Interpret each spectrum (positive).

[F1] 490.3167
S (above 30% of base peak):
110.0969 [C7H12N+], 472.3059 [C28H42NO5+ (H2O lost)], 490.3178 [C28H44NO6+ precursor]
M (5-30%):
81.0707 [C6H9+], 83.0498 [C5H7O+], 93.0704 [C7H9+], 107.0861 [C8H11+], 109.0653 [C7H9O+], 135.0806 [C9H11O+], 416.3176 [C26H42NO3+ (C2H2O3 lost)]
W (below 5%):
81.0344 [C5H5O+], 91.0549 [C7H7+], 95.0497 [C6H7O+], 95.0863 [C7H11+], 105.0705 [C8H9+], 111.1003, 121.1015, 131.0858 [C10H11+], 133.1015, 145.1013 [C11H13+], 201.1258, 473.3094
Result: Ion formula C28H44NO6+; adduct and structure open. (p = 1.00). It comes off at 7.1 min.

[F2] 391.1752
S (above 30% of base peak):
107.0859 [C8H11+], 109.0655 [C7H9O+], 149.0234 [C8H5O3+], 171.1166 [C13H15+], 183.1167 [C14H15+], 225.1278 [C16H17O+], 239.1070 [C16H15O2+], 253.1226 [C17H17O2+], 257.1174 [C16H17O3+], 267.1385 [C18H19O2+], 271.1334 [C17H19O3+], 285.1125 [C17H17O4+], 285.1487 [C18H21O3+], 313.1435 [C19H21O4+ (C2H6O3 lost)], 327.1590 [C20H23O4+ (CH2O2 + H2O lost)], 331.1542 [C19H23O5+ (C2H4O2 lost)], 359.1524, 373.1653 [C21H25O6+ (H2O lost)], 391.1784 [C21H27O7+ precursor]
M (5-30%):
119.0855 [C9H11+], 211.1117 [C15H15O+], 345.1708 [C20H25O5+ (CH2O2 lost)]
Result: C21H27O7+; most likely C21H26O7 as [M+H]+. No structure assigned. (p = 0.76). It comes off at 7.1 min.

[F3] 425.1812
S (above 30% of base peak):
59.0501 [C3H7O+]
M (5-30%):
57.0344 [C3H5O+], 83.0500 [C5H7O+], 93.0705 [C7H9+], 107.0861 [C8H11+], 109.0652 [C7H9O+], 117.0914 [C6H13O2+], 119.0860 [C9H11+], 123.0807, 135.0807 [C9H11O+], 145.1014 [C11H13+], 157.1016 [C12H13+], 173.0965 [C12H13O+], 199.1116 [C14H15O+], 227.1068 [C15H15O2+], 245.1179 [C15H17O3+], 287.1279 [C17H19O4+], 315.1222, 329.1388 [C19H21O5+ (C2H8O4 lost)], 347.1499 [C19H23O6+ (C2H6O3 lost)], 375.1457 [C20H23O7+ (CH6O2 lost)], 407.1733
Result: C21H29O9+; most likely C21H28O9 as [M+H]+. No structure assigned. (p = 0.96). It comes off at 7.1 min.

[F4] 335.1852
S (above 30% of base peak):
105.0705 [C8H9+], 107.0858 [C8H11+], 119.0858 [C9H11+], 145.1013 [C11H13+], 157.1012 [C12H13+], 173.0961 [C12H13O+], 185.0960 [C13H13O+], 187.1117 [C13H15O+], 201.0910 [C13H13O2+], 201.1274 [C14H17O+], 203.1064 [C13H15O2+], 215.1065 [C14H15O2+], 229.1225 [C15H17O2+], 243.1375, 257.1172 [C16H17O3+ (C3H10O2 lost)], 271.1332 [C17H19O3+ (C2H8O2 lost)], 275.1283 [C16H19O4+ (C3H8O lost)], 289.1439 [C17H21O4+ (C2H6O lost)], 303.1261, 317.1389, 317.1754 [C19H25O4+ (H2O lost)], 335.1866 [C19H27O5+ precursor]
Result: Ion formula C19H27O5+; adduct and structure open. (p = 0.99). It comes off at 7.2 min.

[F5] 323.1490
S (above 30% of base peak):
81.0706 [C6H9+], 93.0704 [C7H9+], 109.0652 [C7H9O+], 119.0858 [C9H11+], 123.0807, 145.1010 [C11H13+], 147.0806 [C10H11O+], 157.1012 [C12H13+], 161.0964 [C11H13O+], 175.1119 [C12H15O+], 185.0963 [C13H13O+], 189.0912 [C12H13O2+], 199.1118 [C14H15O+], 203.0695, 203.1068 [C13H15O2+], 217.0862 [C13H13O3+], 217.1225 [C14H17O2+], 231.1009, 245.1173 [C15H17O3+ (C2H6O3 lost)], 263.1264, 305.1393 [C17H21O5+ (H2O lost)], 323.1496 [C17H23O6+ precursor]
Result: C17H23O6+; most likely C17H22O6 as [M+H]+. No structure assigned. (p = 0.89). It comes off at 7.2 min.

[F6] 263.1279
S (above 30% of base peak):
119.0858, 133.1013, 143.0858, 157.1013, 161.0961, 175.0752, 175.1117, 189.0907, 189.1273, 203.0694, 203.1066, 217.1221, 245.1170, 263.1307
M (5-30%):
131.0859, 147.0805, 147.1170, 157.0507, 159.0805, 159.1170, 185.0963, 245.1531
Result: Unassigned. It comes off at 7.2 min.

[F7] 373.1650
S (above 30% of base peak):
83.0499 [C5H7O+], 93.0706 [C7H9+], 95.0862 [C7H11+], 105.0705 [C8H9+], 107.0861 [C8H11+], 109.0654 [C7H9O+], 119.0860 [C9H11+], 121.1015, 123.0809, 125.0599 [C7H9O2+], 135.0807 [C9H11O+], 157.1014 [C12H13+], 211.1122 [C15H15O+], 253.1231 [C17H17O2+], 313.1439 [C19H21O4+ (C2H4O2 lost)], 327.1587, 355.1541 [C21H23O5+ (H2O lost)], 373.1654 [C21H25O6+ precursor]
M (5-30%):
95.0498 [C6H7O+], 131.0858 [C10H11+], 173.0962 [C12H13O+], 281.1539 [C19H21O2+ (C2H4O4 lost)]
Result: Ion formula C21H25O6+; adduct and structure open. (p = 1.00). It comes off at 7.2 min.

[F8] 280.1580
S (above 30% of base peak):
126.0221 [C2H8NO3S+]
M (5-30%):
57.0708 [C4H9+], 71.0863 [C5H11+], 81.0706 [C6H9+], 85.1018 [C6H13+], 95.0861 [C7H11+], 155.1430 [C10H19O+]
W (below 5%):
67.0550, 69.0707, 107.0859, 108.0117 [C2H6NO2S+], 109.0651, 119.0857, 123.0805, 133.1015, 147.0804, 161.0961, 175.1119, 203.1067, 221.1154, 235.1308, 280.1568 [C12H26NO4S+ precursor]
Result: C12H26NO4S+; most likely C12H25NO4S as [M+H]+. No structure assigned. Likely class: Fatty Acyls. (p = 0.94). It comes off at 7.3 min.

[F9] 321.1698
S (above 30% of base peak):
58.0661, 91.0548 [C7H7+], 126.0221, 215.1065 [C14H15O2+], 228.2321, 303.1582, 321.1696 [C18H25O5+ precursor]
M (5-30%):
95.0861 [C7H11+], 119.0858 [C9H11+], 145.1012 [C11H13+], 157.1011 [C12H13+], 173.0959 [C12H13O+], 187.1113, 201.0907, 201.1274 [C14H17O+], 215.1423, 243.1015 [C15H15O3+ (C3H10O2 lost)], 243.1379 [C16H19O2+ (C2H6O3 lost)], 257.1537 [C17H21O2+ (CH2O2 + H2O lost)], 261.1110, 261.1483 [C16H21O3+ (C2H4O2 lost)], 275.1638
Result: C18H25O5+; most likely C18H24O5 as [M+H]+. No structure assigned. (p = 0.94). It comes off at 7.3 min.

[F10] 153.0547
S (above 30% of base peak):
97.0653 [C6H9O+ (C2O2 lost)], 125.0598 [C7H9O2+ (CO lost)], 143.0702
M (5-30%):
55.0187 [C3H3O+ (C5H6O2 lost)], 79.0549 [C6H7+ (C2H2O3 lost)], 83.0498 [C5H7O+ (C3H2O2 lost)], 93.0704, 111.0444 [C6H7O2+ (C2H2O lost)], 111.0807, 126.0631, 153.0546 [C8H9O3+ precursor]
W (below 5%):
67.0551, 69.0707, 81.0706, 95.0497, 107.0495, 107.0859, 125.0958, 129.0546, 135.0441, 135.0804, 144.0735
Result: Ion formula C8H9O3+; adduct and structure open. (p = 1.00). It comes off at 7.3 min.

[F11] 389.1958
S (above 30% of base peak):
81.0706 [C6H9+], 83.0499 [C5H7O+], 93.0706 [C7H9+], 95.0496 [C6H7O+], 95.0859 [C7H11+], 105.0703 [C8H9+], 107.0859 [C8H11+], 109.0652 [C7H9O+], 119.0857 [C9H11+], 133.1016, 135.0805 [C9H11O+], 145.1012 [C11H13+], 255.1379 [C17H19O2+], 269.1180 [C17H17O3+], 283.1332 [C18H19O3+], 297.1488 [C19H21O3+ (C3H8O3 lost)], 311.1273, 311.1636, 329.1390 [C19H21O5+ (C3H8O lost)], 343.1911 [C21H27O4+ (CH2O2 lost)], 371.1888, 389.1978 [C22H29O6+ precursor]
Result: Ion formula C22H29O6+; adduct and structure open. (p = 1.00). It comes off at 7.4 min.

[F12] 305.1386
S (above 30% of base peak):
157.1013 [C12H13+], 171.1168 [C13H15+], 185.0960 [C13H13O+], 199.1118 [C14H15O+], 203.1066 [C13H15O2+], 217.1218, 227.1068 [C15H15O2+ (C2H6O3 lost)], 231.1007, 245.1159, 245.1528, 259.1335 [C16H19O3+ (CH2O2 lost)], 259.1694, 287.1288 [C17H19O4+ (H2O lost)], 287.1648, 305.1405 [C17H21O5+ precursor]
M (5-30%):
107.0859 [C8H11+], 109.0653 [C7H9O+], 131.0859 [C10H11+], 143.0856 [C11H11+], 145.1012 [C11H13+], 185.1325 [C14H17+], 231.1371
Result: Ion formula C17H21O5+; adduct and structure open. (p = 1.00). It comes off at 7.4 min.

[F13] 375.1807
S (above 30% of base peak):
93.0708 [C7H9+], 95.0864 [C7H11+], 107.0860 [C8H11+], 109.0656 [C7H9O+], 119.0859 [C9H11+], 121.1019, 133.1014, 135.0802 [C9H11O+], 159.0812 [C11H11O+], 197.1336 [C15H17+], 227.1068 [C15H15O2+], 241.1227 [C16H17O2+], 255.1394 [C17H19O2+], 269.1229, 269.1517, 283.1337 [C18H19O3+ (C3H8O3 lost)], 297.1499 [C19H21O3+ (C2H6O3 lost)], 315.1234 [C18H19O5+ (C3H8O lost)], 315.1609 [C19H23O4+ (C2H4O2 lost)], 329.1760 [C20H25O4+ (CH2O2 lost)], 357.1721 [C21H25O5+ (H2O lost)], 375.1835 [C21H27O6+ precursor]
Result: C21H27O6+; most likely C21H26O6 as [M+H]+. No structure assigned. (p = 0.91). It comes off at 7.4 min.

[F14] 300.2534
S (above 30% of base peak):
100.1126 [C6H14N+], 114.1281 [C7H16N+], 186.1489 [C10H20NO2+]
M (5-30%):
109.1015 [C8H13+], 154.1227 [C9H16NO+], 172.1332 [C9H18NO2+], 300.2579 [C17H34NO3+ precursor]
W (below 5%):
55.0552 [C4H7+], 56.0503, 81.0707, 83.0862, 95.0861, 101.1160, 107.0859, 119.0860, 133.1015, 175.1118, 187.1519, 199.1118, 213.1271, 241.1236, 255.1391
Result: Ion formula C17H34NO3+; adduct and structure open. (p = 0.97). It comes off at 7.4 min.

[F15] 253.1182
S (above 30% of base peak):
253.1186 [C12H17N2O4+ precursor]
M (5-30%):
161.0710 [C9H9N2O+ (C3H8O3 lost)], 189.0663 [C10H9N2O2+ (C2H8O2 lost)], 193.0979 [C10H13N2O2+ (C2H4O2 lost)], 194.1048 [C10H14N2O2+•], 221.0928 [C11H13N2O3+ (CH4O lost)]
W (below 5%):
95.0496 [C6H7O+], 105.0704 [C8H9+], 107.0860 [C8H11+], 113.0598 [C6H9O2+], 119.0859 [C9H11+], 123.0807, 133.0762 [C8H9N2+], 133.1009, 147.0552 [C8H7N2O+], 147.1165 [C11H15+], 161.0944, 165.0909 [C10H13O2+ (C2H4N2O2 lost)], 175.1116, 179.0704 [C10H11O3+ (C2H6N2O lost)], 193.1227, 235.1327
Result: C12H17N2O4+; most likely C12H16N2O4 as [M+H]+. No structure assigned. (p = 0.95). It comes off at 7.5 min.

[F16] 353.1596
S (above 30% of base peak):
73.0656 [C4H9O+], 97.0655 [C6H9O+], 109.0652 [C7H9O+], 119.0858 [C9H11+], 121.1013, 133.1012, 145.0860 [C7H13O3+], 173.0964 [C12H13O+], 187.1120 [C13H15O+], 201.0912 [C13H13O2+], 215.1066 [C14H15O2+], 219.1007, 229.1228 [C15H17O2+], 233.1163, 247.1329 [C15H19O3+], 257.1174 [C16H17O3+ (C2H8O4 lost)], 261.1108, 275.1279 [C16H19O4+ (C2H6O3 lost)], 303.1226 [C17H19O5+ (CH6O2 lost)], 321.1341 [C17H21O6+ (CH4O lost)], 335.1487 [C18H23O6+ (H2O lost)], 353.1590 [C18H25O7+ precursor]
Result: C18H25O7+; most likely C18H24O7 as [M+H]+. No structure assigned. (p = 0.83). It comes off at 7.5 min.

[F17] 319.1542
S (above 30% of base peak):
91.0547 [C7H7+], 157.1013 [C12H13+], 171.1173 [C13H15+], 199.1116 [C14H15O+], 213.1273 [C15H17O+], 241.1223 [C16H17O2+ (C2H6O3 lost)], 255.1381 [C17H19O2+ (CH2O2 + H2O lost)], 259.1322, 273.1487 [C17H21O3+ (CH2O2 lost)], 301.1434 [C18H21O4+ (H2O lost)], 319.1544 [C18H23O5+ precursor]
M (5-30%):
159.1171 [C12H15+], 173.0964 [C12H13O+], 185.0961 [C13H13O+], 185.1325 [C14H17+], 203.1066 [C13H15O2+], 213.0917 [C14H13O2+], 231.1009, 231.1377, 245.1160, 259.0938, 303.0456
Result: Ion formula C18H23O5+; adduct and structure open. (p = 1.00). It comes off at 7.5 min.

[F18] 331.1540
S (above 30% of base peak):
107.0859 [C8H11+], 183.1168 [C14H15+], 211.1123 [C15H15O+], 225.1272 [C16H17O+], 229.1218, 243.1374, 271.1329 [C17H19O3+ (C2H4O2 lost)], 285.1485 [C18H21O3+ (CH2O2 lost)], 331.1549 [C19H23O5+ precursor]
M (5-30%):
81.0706 [C6H9+], 85.0291 [C4H5O2+], 93.0704 [C7H9+], 109.0654 [C7H9O+], 119.0857 [C9H11+], 133.1011, 197.1329 [C15H17+], 239.1434 [C17H19O+ (C2H4O4 lost)], 253.1238 [C17H17O2+ (C2H6O3 lost)], 267.1377, 285.1844, 313.1437 [C19H21O4+ (H2O lost)], 313.1793
Result: Ion formula C19H23O5+; adduct and structure open. (p = 1.00). It comes off at 7.5 min.

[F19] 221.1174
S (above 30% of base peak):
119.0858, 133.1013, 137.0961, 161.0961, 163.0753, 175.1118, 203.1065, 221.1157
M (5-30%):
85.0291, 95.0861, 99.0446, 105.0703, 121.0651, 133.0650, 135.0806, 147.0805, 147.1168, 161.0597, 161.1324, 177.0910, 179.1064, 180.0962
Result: No confident match or formula. It comes off at 7.6 min.

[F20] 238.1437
S (above 30% of base peak):
238.1437 [C13H20NO3+ precursor]
M (5-30%):
111.0445 [C6H7O2+], 123.0806, 125.0964 [C8H13O+], 137.0961 [C9H13O+], 179.1067 [C11H15O2+ (C2H5NO lost)], 207.1013 [C12H15O3+ (CH5N lost)], 220.1330 [C13H18NO2+ (H2O lost)], 222.1124 [C12H16NO3+ (CH4 lost)]
W (below 5%):
85.0291 [C4H5O2+], 95.0861 [C7H11+], 97.0654 [C6H9O+], 107.0859 [C8H11+], 109.0652 [C7H9O+], 109.1015 [C8H13+], 119.0858 [C9H11+], 133.1013, 135.0803 [C9H11O+], 161.0961 [C11H13O+ (C2H7NO2 lost)], 163.0753 [C10H11O2+ (C3H9NO lost)], 179.0704 [C10H11O3+ (C3H9N lost)], 221.1168
Result: Ion formula C13H20NO3+; adduct and structure open. (p = 1.00). It comes off at 7.7 min.

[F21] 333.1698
S (above 30% of base peak):
119.0858 [C9H11+], 157.1013 [C12H13+], 171.1168 [C13H15+], 199.1119 [C14H15O+], 213.0915 [C14H13O2+], 213.1274 [C15H17O+], 227.1073 [C15H15O2+], 227.1433 [C16H19O+], 241.1228 [C16H17O2+ (C3H8O3 lost)], 255.1388 [C17H19O2+ (C2H6O3 lost)], 273.1142, 273.1498 [C17H21O3+ (C2H4O2 lost)], 287.1653 [C18H23O3+ (CH2O2 lost)], 315.1602 [C19H23O4+ (H2O lost)], 333.1711 [C19H25O5+ precursor]
M (5-30%):
173.0959 [C12H13O+], 185.0963 [C13H13O+], 185.1322 [C14H17+], 269.1542 [C18H21O2+ (CH2O2 + H2O lost)], 287.1293 [C17H19O4+ (C2H6O lost)], 301.1455 [C18H21O4+ (CH4O lost)], 315.1241
Result: Ion formula C19H25O5+; adduct and structure open. (p = 1.00). It comes off at 7.7 min.

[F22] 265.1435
S (above 30% of base peak):
107.0860 [C8H11+], 119.0857 [C9H11+], 131.0857 [C10H11+], 133.1013, 145.1011 [C11H13+], 149.0962 [C10H13O+], 159.0806 [C11H11O+], 159.1167 [C12H15+], 163.0752 [C10H11O2+], 177.0907 [C11H13O2+ (C4H8O2 lost)], 187.1115 [C13H15O+ (C2H6O3 lost)], 191.1065 [C12H15O2+ (C3H6O2 lost)], 205.0855, 205.1223 [C13H17O2+ (C2H4O2 lost)], 219.1013 [C13H15O3+ (C2H6O lost)], 219.1376, 247.1326, 265.1448 [C15H21O4+ precursor]
M (5-30%):
123.0807, 135.0806 [C9H11O+], 149.0598 [C9H9O2+], 161.0958 [C11H13O+]
Result: Ion formula C15H21O4+; adduct and structure open. (p = 1.00). It comes off at 7.7 min.

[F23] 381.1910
S (above 30% of base peak):
81.0706 [C6H9+], 93.0705 [C7H9+], 95.0860 [C7H11+], 107.0860 [C8H11+], 109.0651 [C7H9O+], 119.0858 [C9H11+], 121.1015, 123.0809, 133.1013, 145.1014 [C11H13+], 159.1168 [C12H15+], 171.1164 [C13H15+], 187.1114 [C13H15O+], 201.0904, 215.1070 [C14H15O2+], 229.1219, 243.1013, 243.1386 [C16H19O2+], 257.1162, 285.1485 [C18H21O3+ (C2H8O4 lost)], 303.1230 [C17H19O5+ (C3H10O2 lost)], 303.1530
Result: C20H29O7+; most likely C20H28O7 as [M+H]+. No structure assigned. (p = 0.96). It comes off at 7.7 min.

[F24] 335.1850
S (above 30% of base peak):
107.0858 [C8H11+], 109.0654 [C7H9O+], 119.0858 [C9H11+], 133.1010, 157.1015 [C12H13+], 171.1165 [C13H15+], 173.0961 [C12H13O+], 187.1116 [C13H15O+], 201.0911 [C13H13O2+], 211.1121, 215.1068 [C14H15O2+], 229.1218, 243.1381 [C16H19O2+ (C3H8O3 lost)], 257.1170 [C16H17O3+ (C3H10O2 lost)], 257.1548 [C17H21O2+ (C2H6O3 lost)], 275.1278 [C16H19O4+ (C3H8O lost)], 289.1440 [C17H21O4+ (C2H6O lost)], 289.1800 [C18H25O3+ (CH2O2 lost)], 303.1254, 317.1387, 317.1752 [C19H25O4+ (H2O lost)], 335.1859 [C19H27O5+ precursor]
Result: Ion formula C19H27O5+; adduct and structure open. (p = 1.00). It comes off at 7.8 min.

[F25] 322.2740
S (above 30% of base peak):
69.0707 [C5H9+], 101.0602 [C5H9O2+], 118.0866 [C5H12NO2+], 130.0864 [C6H12NO2+], 184.1334 [C10H18NO2+], 254.2112, 290.2109, 322.2744 [C20H36NO2+ precursor]
M (5-30%):
107.0860 [C8H11+], 123.0807, 157.1005, 161.0962 [C11H13O+], 175.1115 [C12H15O+], 186.1489 [C10H20NO2+], 203.1069, 217.1222, 231.1009, 245.1166, 252.1960 [C15H26NO2+ (C5H10 lost)], 263.1261, 277.0706, 305.1386
Result: Ion formula C20H36NO2+; adduct and structure open. (p = 0.99). It comes off at 7.8 min.

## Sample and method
Source given for the study: environmental samples
Preparation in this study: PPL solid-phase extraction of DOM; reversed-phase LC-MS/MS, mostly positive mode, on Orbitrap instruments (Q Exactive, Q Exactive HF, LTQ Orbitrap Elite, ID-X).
Material: algae extract 15% in marine DOM
Extract: PPL solid-phase extraction
Method: laboratory 12
Dataset: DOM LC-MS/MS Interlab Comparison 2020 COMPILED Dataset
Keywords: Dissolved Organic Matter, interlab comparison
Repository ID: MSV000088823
